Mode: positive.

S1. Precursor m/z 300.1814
70.065:29 [C4H8N+]
87.032:28
91.054:38 [C7H7+]
120.081:100 [C8H10N+]
121.084:41
122.088:21
130.065:29 [C9H8N+]
131.058:27
132.081:51 [C9H10N+]
133.084:20
144.081:24 [C10H10N+]
156.081:24 [C11H10N+]
234.113:32 [C13H16NO3+]
236.119:75
236.165:30 [C14H22NO2+]
254.176:41 [C14H24NO3+]
264.113:41
282.124:21
Ion formula C15H26NO5+; adduct and structure open. Another ion of the same compound would help confirm this. Retention time: 118 s.

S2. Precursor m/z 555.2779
86.060:9 [C4H8NO+]
127.086:6 [C6H11N2O+]
132.065:7 [C5H10NO3+]
143.081:5 [C6H11N2O2+]
155.081:5 [C7H11N2O2+]
171.076:23 [C7H11N2O3+]
229.118:100 [C10H17N2O4+]
268.130:8 [C12H18N3O4+]
286.140:9 [C12H20N3O5+]
399.189:57 [C17H27N4O7+]
C24H39N6O9+; most likely C24H38N6O9 as [M+H]+. No structure assigned. Retention time: 118 s.
Structure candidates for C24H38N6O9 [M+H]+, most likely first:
  CC(C)C(NC(=O)CN)C(=O)N1CC(O)CC1C(=O)NCC(=O)N1CCCC1C(=O)N1CC(O)CC1C(=O)O (in silico) (0.13)
  none of these (0.87)

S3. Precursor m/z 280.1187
59.037:11
69.034:9 [C4H5O+]
85.028:13 [C4H5O2+]
87.032:40
91.054:45 [C7H7+]
103.054:22 [C8H7+]
105.070:12 [C8H9+]
107.049:9 [C7H7O+]
120.081:100 [C8H10N+]
130.065:40 [C9H8N+]
131.058:50
132.081:62 [C9H10N+]
144.081:31 [C10H10N+]
156.081:34 [C11H10N+]
198.091:15 [C13H12NO+]
216.102:16 [C13H14NO2+]
234.113:71 [C13H16NO3+]
262.107:25 [C14H16NO4+]
Ion formula C14H18NO5+; adduct and structure open. Retention time: 118 s.

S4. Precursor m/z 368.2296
70.065:100 [C4H8N+]
72.081:7 [C4H10N+]
115.087:34 [C5H11N2O+]
127.087:21 [C6H11N2O+]
155.082:8 [C7H11N2O2+]
212.140:68 [C10H18N3O2+]
269.161:12 [C12H21N4O3+]
C17H30N5O4+; most likely C17H29N5O4 as [M+H]+. No structure assigned. Class: Polypeptides. Retention time: 118 s.
Structure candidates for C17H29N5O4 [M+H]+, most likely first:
  CC(C)C(N)C(=O)NCC(=O)N1CCCC1C(=O)N1CCCC1C(N)=O (in silico) (0.17)
  none of these (0.83)

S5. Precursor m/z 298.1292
69.034:8 [C4H5O+]
85.028:10 [C4H5O2+]
87.032:24
91.054:30 [C7H7+]
103.054:14 [C8H7+]
120.081:96 [C8H10N+]
130.065:29 [C9H8N+]
131.058:40
132.081:54 [C9H10N+]
144.081:26 [C10H10N+]
156.081:27 [C11H10N+]
162.092:10 [C10H12NO+]
166.087:10 [C9H12NO2+]
198.092:16 [C13H12NO+]
216.103:17 [C13H14NO2+]
234.113:100 [C13H16NO3+]
262.108:42 [C14H16NO4+]
280.119:22 [C14H18NO5+]
C14H20NO6+; most likely C14H19NO6 as [M+H]+. No structure assigned. Class: Carboxylic acids and derivatives. Retention time: 118 s.
Structure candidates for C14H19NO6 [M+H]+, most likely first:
  O=C(O)C(Cc1ccccc1)NCC1(O)OCC(O)C1O (0.28)
  O=CC(NC(Cc1ccccc1)C(=O)O)C(O)C(O)CO (in silico) (0.05)
  O=C(O)C(Cc1ccccc1)N=CC(O)C(O)C(O)CO (in silico) (0.03)
  none of these (0.64)

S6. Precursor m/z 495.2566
70.065:87 [C4H8N+]
127.087:100 [C6H11N2O+]
155.082:41 [C7H11N2O2+]
187.108:44 [C8H15N2O3+]
212.103:6 [C9H14N3O3+]
234.124:9 [C12H16N3O2+]
244.130:10 [C10H18N3O4+]
252.135:12 [C12H18N3O3+]
309.156:22 [C14H21N4O4+]
341.182:24 [C15H25N4O5+]
438.235:4 [C20H32N5O6+]
495.256:12 [C22H35N6O7+ (precursor)]
C22H35N6O7+; most likely C22H34N6O7 as [M+H]+. No structure assigned. Class: Polypeptides. Retention time: 119 s.
Structure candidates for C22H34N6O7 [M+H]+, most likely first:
  CC(NC(=O)C1CCCN1C(=O)CNC(=O)C1CCCN1C(=O)C1CCCN1C(=O)CN)C(=O)O (in silico) (0.20)
  none of these (0.80)

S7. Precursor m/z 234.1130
57.034:6 [C3H5O+]
69.033:8 [C4H5O+]
85.028:17 [C4H5O2+]
91.054:25 [C7H7+]
103.054:7 [C8H7+]
105.070:54 [C8H9+]
115.054:11 [C9H7+]
117.057:9
117.070:7 [C9H9+]
119.073:7
120.081:27 [C8H10N+]
129.070:6 [C10H9+]
130.065:24 [C9H8N+]
132.081:100 [C9H10N+]
134.096:14 [C9H12N+]
144.081:40 [C10H10N+]
162.091:10 [C10H12NO+]
234.113:23 [C13H16NO3+ (precursor)]
Ion formula C13H16NO3+; adduct and structure open. Retention time: 119 s.

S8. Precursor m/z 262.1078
69.033:19 [C4H5O+]
79.054:9 [C6H7+]
84.081:12 [C5H10N+]
87.044:6 [C4H7O2+]
91.054:100 [C7H7+]
103.054:42 [C8H7+]
107.049:17 [C7H7O+]
112.039:19 [C5H6NO2+]
114.055:14 [C5H8NO2+]
120.081:36 [C8H10N+]
130.065:68 [C9H8N+]
131.049:11 [C9H7O+]
156.081:54 [C11H10N+]
168.081:6 [C12H10N+]
170.097:9 [C12H12N+]
198.092:15 [C13H12NO+]
216.103:13 [C13H14NO2+]
262.109:10 [C14H16NO4+ (precursor)]
Ion formula C14H16NO4+; adduct and structure open. Retention time: 119 s.

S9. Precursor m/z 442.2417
70.065:100 [C4H8N+]
86.060:23 [C4H8NO+]
112.087:8 [C5H10N3+]
115.087:23 [C5H11N2O+]
127.087:17 [C6H11N2O+]
140.082:17 [C6H10N3O+]
143.082:16 [C6H11N2O2+]
158.093:18 [C6H12N3O2+]
171.077:25 [C7H11N2O3+]
175.119:31 [C6H15N4O2+]
189.087:16 [C7H13N2O4+]
212.140:27 [C10H18N3O2+]
215.115:11 [C8H15N4O3+]
255.146:44 [C11H19N4O3+]
271.141:9
312.168:20
425.217:13
442.243:90 [C18H32N7O6+ (precursor)]
C18H32N7O6+; most likely C18H31N7O6 as [M+H]+. No structure assigned. Class: Polypeptides. Retention time: 119 s.

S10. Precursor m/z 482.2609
70.065:100 [C4H8N+]
127.087:74 [C6H11N2O+]
132.066:14 [C5H10NO3+]
155.082:42 [C7H11N2O2+]
167.082:6 [C8H11N2O2+]
169.134:34 [C9H17N2O+]
197.129:7 [C10H17N2O2+]
229.119:78 [C10H17N2O4+]
254.150:9 [C12H20N3O3+]
286.140:45 [C12H20N3O5+]
351.203:4 [C17H27N4O4+]
395.193:8 [C18H27N4O6+]
482.260:13 [C22H36N5O7+ (precursor)]
C22H36N5O7+; most likely C22H35N5O7 as [M+H]+. No structure assigned. Class: Polypeptides. Retention time: 120 s.
Structure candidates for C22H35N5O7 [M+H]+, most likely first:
  CC(C)C(NC(=O)C1CCCN1)C(=O)NCC(=O)N1CCCC1C(=O)N1CC(O)CC1C(=O)O (in silico) (0.20)
  none of these (0.80)

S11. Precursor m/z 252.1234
57.033:6 [C3H5O+]
69.033:7 [C4H5O+]
85.028:14 [C4H5O2+]
91.054:13 [C7H7+]
103.054:4 [C8H7+]
105.070:31 [C8H9+]
110.071:4
115.054:7 [C9H7+]
117.057:6
119.073:7
120.081:55 [C8H10N+]
130.065:14 [C9H8N+]
132.081:100 [C9H10N+]
134.096:10 [C9H12N+]
136.062:5
144.081:26 [C10H10N+]
162.091:10 [C10H12NO+]
234.113:38 [C13H16NO3+]
Ion formula C13H18NO4+; adduct and structure open. Retention time: 120 s.

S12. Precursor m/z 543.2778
86.060:23 [C4H8NO+]
127.087:5 [C6H11N2O+]
132.066:7 [C5H10NO3+]
143.082:11 [C6H11N2O2+]
143.118:7 [C7H15N2O+]
171.077:19 [C7H11N2O3+]
203.103:100 [C8H15N2O4+]
225.160:13 [C12H21N2O2+]
229.119:11 [C10H17N2O4+]
242.187:44 [C12H24N3O2+]
260.124:17 [C10H18N3O5+]
373.172:84 [C15H25N4O7+]
C23H39N6O9+; most likely C23H38N6O9 as [M+H]+. No structure assigned. Retention time: 120 s.

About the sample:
Organism or sample type: Burkholderia
Instrument: Orbitrap ID-X
Study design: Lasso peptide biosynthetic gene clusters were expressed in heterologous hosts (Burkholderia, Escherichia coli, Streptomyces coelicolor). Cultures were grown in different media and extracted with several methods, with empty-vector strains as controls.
Extract: butanol
Method: Orbitrap ID-X LC-MS/MS
Medium: 2S4G
Project: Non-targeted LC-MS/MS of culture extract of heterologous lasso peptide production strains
